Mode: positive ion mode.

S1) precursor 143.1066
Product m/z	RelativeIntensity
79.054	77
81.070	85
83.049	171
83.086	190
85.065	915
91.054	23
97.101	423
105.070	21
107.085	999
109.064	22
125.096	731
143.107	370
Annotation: Likely formula C8H14O2 ([M+H]+, ion C8H15O2+). Estimated probability 0.80. RT 54 s.
Peaks: 79.054 C6H7+ (C2H8O2 lost) | 81.070 C6H9+ (C2H6O2 lost) | 83.049 C5H7O+ (C3H8O lost) | 83.086 C6H11+ (C2H4O2 lost) | 85.065 C5H9O+ (C3H6O lost) | 97.101 C7H13+ (CH2O2 lost) | 107.085 C8H11+ (2 H2O lost) | 125.096 C8H13O+ (H2O lost) | 143.107 precursor

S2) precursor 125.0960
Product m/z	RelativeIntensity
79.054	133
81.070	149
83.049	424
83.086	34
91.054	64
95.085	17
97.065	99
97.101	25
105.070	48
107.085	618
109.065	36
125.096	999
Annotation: Composition C8H13O+; not identified further. Likely class: Organooxygen compounds. Estimated probability 1.00. RT 55 s.
Peaks: 79.054 C6H7+ (C2H6O lost) | 81.070 C6H9+ (C2H4O lost) | 83.049 C5H7O+ (C3H6 lost) | 83.086 C6H11+ (C2H2O lost) | 91.054 C7H7+ (CH6O lost) | 97.065 C6H9O+ (C2H4 lost) | 107.085 C8H11+ (H2O lost) | 109.065 C7H9O+ (CH4 lost) | 125.096 precursor

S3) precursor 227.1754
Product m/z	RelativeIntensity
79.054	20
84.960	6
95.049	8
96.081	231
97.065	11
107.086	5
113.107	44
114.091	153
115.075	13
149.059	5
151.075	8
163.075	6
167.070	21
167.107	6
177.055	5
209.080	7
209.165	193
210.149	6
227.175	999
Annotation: Composition C12H23N2O2+; not identified further. Estimated probability 0.99. RT 56 s.
Peaks: 79.054 C6H7+ | 96.081 C6H10N+ | 97.065 C6H9O+ | 113.107 C6H13N2+ | 114.091 C6H12NO+ | 115.075 C6H11O2+ | 209.165 C12H21N2O+ (H2O lost) | 227.175 precursor

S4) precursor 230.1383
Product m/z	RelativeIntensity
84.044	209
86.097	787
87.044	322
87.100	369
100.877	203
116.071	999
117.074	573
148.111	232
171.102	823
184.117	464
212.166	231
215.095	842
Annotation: Composition C11H20NO4+; not identified further. Likely class: Carboxylic acids and derivatives. Estimated probability 1.00. RT 57 s.
Peaks: 84.044 C4H6NO+ | 86.097 C5H12N+ | 87.044 C4H7O2+ | 116.071 C5H10NO2+ | 171.102 C9H15O3+ (C2H5NO lost)

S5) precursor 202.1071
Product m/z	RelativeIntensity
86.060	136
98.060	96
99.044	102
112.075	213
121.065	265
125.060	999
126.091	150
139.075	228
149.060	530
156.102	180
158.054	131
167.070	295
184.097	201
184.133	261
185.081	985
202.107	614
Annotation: Composition C9H16NO4+; not identified further. Estimated probability 1.00. RT 58 s.
Peaks: 99.044 C5H7O2+ | 121.065 C8H9O+ (CH7NO3 lost) | 125.060 C7H9O2+ (C2H7NO2 lost) | 139.075 C8H11O2+ (CH5NO2 lost) | 149.060 C9H9O2+ (2 H2O + NH3 lost) | 156.102 C8H14NO2+ (CH2O2 lost) | 167.070 C9H11O3+ (H2O + NH3 lost) | 184.097 C9H14NO3+ (H2O lost) | 185.081 C9H13O4+ (NH3 lost) | 202.107 precursor

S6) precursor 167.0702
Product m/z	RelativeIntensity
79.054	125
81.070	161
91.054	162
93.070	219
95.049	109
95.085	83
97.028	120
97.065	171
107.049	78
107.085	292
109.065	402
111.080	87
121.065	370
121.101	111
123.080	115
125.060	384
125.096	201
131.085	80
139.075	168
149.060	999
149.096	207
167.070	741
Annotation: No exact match. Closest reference: 3,4-dihydroxyphenylglycol, OCC(O)c1ccc(O)c(O)c1 ([M+H-H2O]+ 153.0546), shifted by +14.0157 (+CH2). Ion formula C9H11O3+. The scaffold is a hypothesis. RT 58 s.
Peaks: 79.054 C6H7+ (C3H4O3 lost) | 81.070 C6H9+ (C3H2O3 lost) | 93.070 C7H9+ (C2H2O3 lost) | 95.049 C6H7O+ (C3H4O2 lost) | 95.085 C7H11+ (C2O3 lost) | 97.065 C6H9O+ (C3H2O2 lost) | 107.049 C7H7O+ (C2H4O2 lost) | 109.065 C7H9O+ (C2H2O2 lost) | 111.080 C7H11O+ (C2O2 lost) | 121.065 C8H9O+ (CH2O2 lost) | 125.060 C7H9O2+ (C2H2O lost) | 139.075 C8H11O2+ (CO lost) | 149.060 C9H9O2+ (H2O lost) | 167.070 precursor

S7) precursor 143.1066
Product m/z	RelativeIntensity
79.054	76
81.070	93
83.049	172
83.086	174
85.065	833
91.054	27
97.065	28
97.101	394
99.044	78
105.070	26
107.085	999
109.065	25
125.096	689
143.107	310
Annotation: Likely formula C8H14O2 ([M+H]+, ion C8H15O2+). Estimated probability 0.80. RT 59 s.
Peaks: 79.054 C6H7+ (C2H8O2 lost) | 81.070 C6H9+ (C2H6O2 lost) | 83.049 C5H7O+ (C3H8O lost) | 83.086 C6H11+ (C2H4O2 lost) | 85.065 C5H9O+ (C3H6O lost) | 97.101 C7H13+ (CH2O2 lost) | 99.044 C5H7O2+ (C3H8 lost) | 107.085 C8H11+ (2 H2O lost) | 125.096 C8H13O+ (H2O lost) | 143.107 precursor

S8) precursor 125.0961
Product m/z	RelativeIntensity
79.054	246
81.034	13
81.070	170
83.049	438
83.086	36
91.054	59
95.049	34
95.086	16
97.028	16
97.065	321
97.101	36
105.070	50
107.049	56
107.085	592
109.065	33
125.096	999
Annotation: Composition C8H13O+; not identified further. Likely class: Organooxygen compounds. Estimated probability 1.00. RT 61 s.
Peaks: 79.054 C6H7+ (C2H6O lost) | 81.070 C6H9+ (C2H4O lost) | 83.049 C5H7O+ (C3H6 lost) | 83.086 C6H11+ (C2H2O lost) | 91.054 C7H7+ (CH6O lost) | 95.049 C6H7O+ (C2H6 lost) | 97.065 C6H9O+ (C2H4 lost) | 97.101 C7H13+ (CO lost) | 107.085 C8H11+ (H2O lost) | 109.065 C7H9O+ (CH4 lost) | 125.096 precursor

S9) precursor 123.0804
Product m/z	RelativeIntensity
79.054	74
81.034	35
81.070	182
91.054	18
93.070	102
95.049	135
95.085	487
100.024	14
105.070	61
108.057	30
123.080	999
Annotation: Composition C8H11O+; not identified further. Estimated probability 1.00. RT 66 s.
Peaks: 79.054 C6H7+ (C2H4O lost) | 81.034 C5H5O+ (C3H6 lost) | 81.070 C6H9+ (C2H2O lost) | 93.070 C7H9+ (CH2O lost) | 95.049 C6H7O+ (C2H4 lost) | 95.085 C7H11+ (CO lost) | 105.070 C8H9+ (H2O lost) | 123.080 precursor

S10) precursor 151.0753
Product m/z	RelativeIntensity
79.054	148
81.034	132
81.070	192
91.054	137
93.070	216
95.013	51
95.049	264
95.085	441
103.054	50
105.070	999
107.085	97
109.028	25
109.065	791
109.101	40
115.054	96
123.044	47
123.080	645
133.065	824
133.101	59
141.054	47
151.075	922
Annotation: Composition C9H11O2+; not identified further. Estimated probability 1.00. RT 69 s.
Peaks: 79.054 C6H7+ (C3H4O2 lost) | 81.034 C5H5O+ (C4H6O lost) | 81.070 C6H9+ (C3H2O2 lost) | 91.054 C7H7+ (C2H4O2 lost) | 93.070 C7H9+ (C2H2O2 lost) | 95.013 C5H3O2+ (C4H8 lost) | 95.049 C6H7O+ (C3H4O lost) | 95.085 C7H11+ (C2O2 lost) | 103.054 C8H7+ (CH4O2 lost) | 105.070 C8H9+ (CH2O2 lost) | 107.085 C8H11+ (CO2 lost) | 109.065 C7H9O+ (C2H2O lost) | 115.054 C9H7+ (2 H2O lost) | 123.044 C7H7O2+ (C2H4 lost) | 123.080 C8H11O+ (CO lost) | 133.065 C9H9O+ (H2O lost) | 151.075 precursor

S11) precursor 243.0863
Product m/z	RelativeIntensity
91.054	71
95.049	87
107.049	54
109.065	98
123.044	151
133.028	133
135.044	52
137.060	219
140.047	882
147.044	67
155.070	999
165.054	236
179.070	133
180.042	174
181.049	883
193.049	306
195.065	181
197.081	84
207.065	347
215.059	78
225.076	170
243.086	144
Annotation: Likely formula C11H14O6 ([M+H]+, ion C11H15O6+). Likely class: Organooxygen compounds. Estimated probability 1.00. RT 70 s.
Peaks: 91.054 C7H7+ | 95.049 C6H7O+ | 107.049 C7H7O+ | 109.065 C7H9O+ | 123.044 C7H7O2+ | 133.028 C8H5O2+ | 135.044 C8H7O2+ | 137.060 C8H9O2+ | 140.047 C7H8O3+• | 147.044 C9H7O2+ (C2H8O4 lost) | 155.070 C8H11O3+ (C3H4O3 lost) | 165.054 C9H9O3+ (C2H6O3 lost) | 179.070 C10H11O3+ (CH2O2 + H2O lost) | 180.042 C9H8O4+• | 181.049 C9H9O4+ (C2H6O2 lost) | 193.049 C10H9O4+ (CH6O2 lost) | 195.065 C10H11O4+ (CH4O2 lost) | 197.081 C10H13O4+ (CH2O2 lost) | 207.065 C11H11O4+ (2 H2O lost) | 225.076 C11H13O5+ (H2O lost) | 243.086 precursor
Possible structures for C11H14O6 [M+H]+ (probability): 2,3-dihydroxy-1-(4-hydroxy-3,5-dimethoxyphenyl)propan-1-one, COc1cc(C(=O)C(O)CO)cc(OC)c1O (0.48) | methyl 2-hydroxy-2-(4-hydroxy-3,5-dimethoxyphenyl)acetate, COC(=O)C(O)c1cc(OC)c(O)c(OC)c1 (0.04) | not listed (0.48)

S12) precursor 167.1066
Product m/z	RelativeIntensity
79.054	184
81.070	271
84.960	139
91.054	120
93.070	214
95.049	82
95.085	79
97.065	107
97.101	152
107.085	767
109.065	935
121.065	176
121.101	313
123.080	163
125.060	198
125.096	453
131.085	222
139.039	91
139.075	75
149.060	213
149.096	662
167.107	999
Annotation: Composition C10H15O2+; not identified further. Estimated probability 1.00. RT 71 s.
Peaks: 79.054 C6H7+ (C4H8O2 lost) | 81.070 C6H9+ (C4H6O2 lost) | 91.054 C7H7+ (C3H8O2 lost) | 93.070 C7H9+ (C3H6O2 lost) | 95.049 C6H7O+ (C4H8O lost) | 95.085 C7H11+ (C3H4O2 lost) | 97.065 C6H9O+ (C4H6O lost) | 97.101 C7H13+ (C3H2O2 lost) | 107.085 C8H11+ (C2H4O2 lost) | 109.065 C7H9O+ (C3H6O lost) | 121.065 C8H9O+ (C2H6O lost) | 121.101 C9H13+ (CH2O2 lost) | 123.080 C8H11O+ (C2H4O lost) | 125.060 C7H9O2+ (C3H6 lost) | 125.096 C8H13O+ (C2H2O lost) | 131.085 C10H11+ (2 H2O lost) | 139.075 C8H11O2+ (C2H4 lost) | 149.096 C10H13O+ (H2O lost) | 167.107 precursor

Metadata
Source given for the study: Homo sapiens
Mass spectrometer: Q Exactive
Run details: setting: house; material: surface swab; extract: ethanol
Dataset: Homechem LCMS data
Tags: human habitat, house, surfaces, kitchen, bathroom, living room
